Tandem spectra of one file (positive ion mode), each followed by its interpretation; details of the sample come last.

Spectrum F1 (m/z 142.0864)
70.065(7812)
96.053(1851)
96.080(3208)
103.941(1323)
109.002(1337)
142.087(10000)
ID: Composition C7H12NO2+; not identified further. (p = 0.99). Eluted at 0.2 min. Energy setting: 30.
Assigned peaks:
m/z 142.087 C7H12NO2+ (precursor)
m/z 96.080 C6H10N+ (loss of CH2O2)
m/z 70.065 C4H8N+ (loss of C3H4O2)

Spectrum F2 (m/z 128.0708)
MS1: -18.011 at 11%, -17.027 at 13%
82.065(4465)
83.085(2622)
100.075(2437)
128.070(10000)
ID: Composition C6H10NO2+; not identified further. Class: Carboxylic acids and derivatives. (p = 0.98). Eluted at 0.2 min. Energy setting: 30.
Candidates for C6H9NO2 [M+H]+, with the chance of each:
3-hydroxy-4-methyl-3,4-dihydro-2H-pyrrole-5-carbaldehyde, CC1C(C=O)=NCC1O: 0.14
3,5-dimethyl-2,3-dihydro-1,4-oxazin-6-one, CC1=NC(C)COC1=O: 0.03
other: 0.83
Assigned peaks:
m/z 128.070 C6H10NO2+ (precursor)
m/z 100.075 C5H10NO+ (loss of CO)
m/z 82.065 C5H8N+ (loss of CH2O2)

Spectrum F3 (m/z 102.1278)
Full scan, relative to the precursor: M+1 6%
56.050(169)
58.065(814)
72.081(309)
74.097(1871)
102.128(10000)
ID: Ion C6H16N+, likely [M+H]+ of C6H15N; structure open. Class: Organonitrogen compounds. (p = 0.92). Eluted at 0.2 min. Energy setting: 30.
Candidates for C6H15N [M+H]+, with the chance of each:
Triethylamine, CCN(CC)CC: 0.45
other: 0.55
Assigned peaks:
m/z 102.128 C6H16N+ (precursor)
m/z 74.097 C4H12N+ (loss of C2H4)
m/z 72.081 C4H10N+ (loss of C2H6)
m/z 58.065 C3H8N+ (loss of C3H8)

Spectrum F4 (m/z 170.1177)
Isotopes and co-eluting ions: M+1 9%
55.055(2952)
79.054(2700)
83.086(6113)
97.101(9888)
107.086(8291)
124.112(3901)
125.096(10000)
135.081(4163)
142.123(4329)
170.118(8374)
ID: Composition C9H16NO2+; not identified further. (p = 1.00). Eluted at 0.2 min. Energy setting: 30.
Assigned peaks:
m/z 170.118 C9H16NO2+ (precursor)
m/z 142.123 C8H16NO+ (loss of CO)
m/z 135.081 C9H11O+ (loss of H2O + NH3)
m/z 125.096 C8H13O+ (loss of CH3NO)
m/z 124.112 C8H14N+ (loss of CH2O2)
m/z 107.086 C8H11+ (loss of CH5NO2)
m/z 97.101 C7H13+ (loss of C2H3NO2)
m/z 83.086 C6H11+ (loss of C3H5NO2)
m/z 79.054 C6H7+ (loss of C3H9NO2)
m/z 55.055 C4H7+

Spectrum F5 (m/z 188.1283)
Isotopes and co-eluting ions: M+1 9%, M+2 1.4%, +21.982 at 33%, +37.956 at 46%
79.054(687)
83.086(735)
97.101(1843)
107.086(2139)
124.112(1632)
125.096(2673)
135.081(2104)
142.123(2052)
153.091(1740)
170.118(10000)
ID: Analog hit: Azelaic acid | O=C(O)CCCCCCCC(=O)O | [M+H]+ | delta -0.9840 | +HN -O. So [M+H]+ of C9H17NO3. Reads as O replaced by NH (such as acid to amide). Treat the relationship as a lead only. Eluted at 0.2 min. Energy setting: 30.
Assigned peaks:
m/z 170.118 C9H16NO2+ (loss of H2O)
m/z 153.091 C9H13O2+ (loss of H2O + NH3)
m/z 142.123 C8H16NO+ (loss of CH2O2)
m/z 135.081 C9H11O+ (loss of 2 H2O + NH3)
m/z 125.096 C8H13O+ (loss of CH5NO2)
m/z 124.112 C8H14N+ (loss of CH2O2 + H2O)
m/z 107.086 C8H11+ (loss of CH7NO3)
m/z 97.101 C7H13+ (loss of C2H5NO3)
m/z 83.086 C6H11+
m/z 79.054 C6H7+

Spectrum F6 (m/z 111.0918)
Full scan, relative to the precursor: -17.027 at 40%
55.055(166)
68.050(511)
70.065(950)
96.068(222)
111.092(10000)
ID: Composition C6H11N2+; not identified further. (p = 1.00). Eluted at 0.2 min. Energy setting: 30.
Assigned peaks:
m/z 111.092 C6H11N2+ (precursor)
m/z 70.065 C4H8N+ (loss of C2H3N)
m/z 68.050 C4H6N+ (loss of C2H5N)
m/z 55.055 C4H7+ (loss of C2H4N2)

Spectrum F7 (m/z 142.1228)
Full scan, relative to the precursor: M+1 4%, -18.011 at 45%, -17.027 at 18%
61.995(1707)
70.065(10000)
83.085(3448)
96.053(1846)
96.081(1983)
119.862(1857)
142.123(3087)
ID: Composition C8H16NO+; not identified further. (p = 0.99). Eluted at 0.2 min. Energy setting: 30.
Assigned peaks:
m/z 142.123 C8H16NO+ (precursor)
m/z 96.081 C6H10N+ (loss of C2H6O)
m/z 83.085 C6H11+ (loss of C2H5NO)
m/z 70.065 C4H8N+ (loss of C4H8O)

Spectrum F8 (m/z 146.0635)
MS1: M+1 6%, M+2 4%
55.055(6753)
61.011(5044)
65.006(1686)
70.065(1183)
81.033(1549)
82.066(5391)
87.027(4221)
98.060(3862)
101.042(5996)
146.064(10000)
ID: Composition C6H12NOS+; not identified further. Class: Sulfoxides. (p = 1.00). Eluted at 0.2 min. Energy setting: 30.
Assigned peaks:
m/z 146.064 C6H12NOS+ (precursor)
m/z 101.042 C5H9S+ (loss of CH3NO)
m/z 98.060 C5H8NO+ (loss of CH4S)
m/z 87.027 C4H7S+ (loss of C2H5NO)
m/z 82.066 C5H8N+ (loss of CH4OS)
m/z 81.033 C5H5O+ (loss of CH7NS)
m/z 70.065 C4H8N+ (loss of C2H4OS)
m/z 65.006 CH5OS+ (loss of C5H7N)
m/z 61.011 C2H5S+ (loss of C4H7NO)
m/z 55.055 C4H7+ (loss of C2H5NOS)

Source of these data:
Organism: Arabidopsis thaliana
MS platform: Thermo Q Exactive HF hybrid Orbitrap
Method: HILIC amide, positive mode
Material: plant tissue
Project: Arabidopsis Nit1 knockout metabolomics
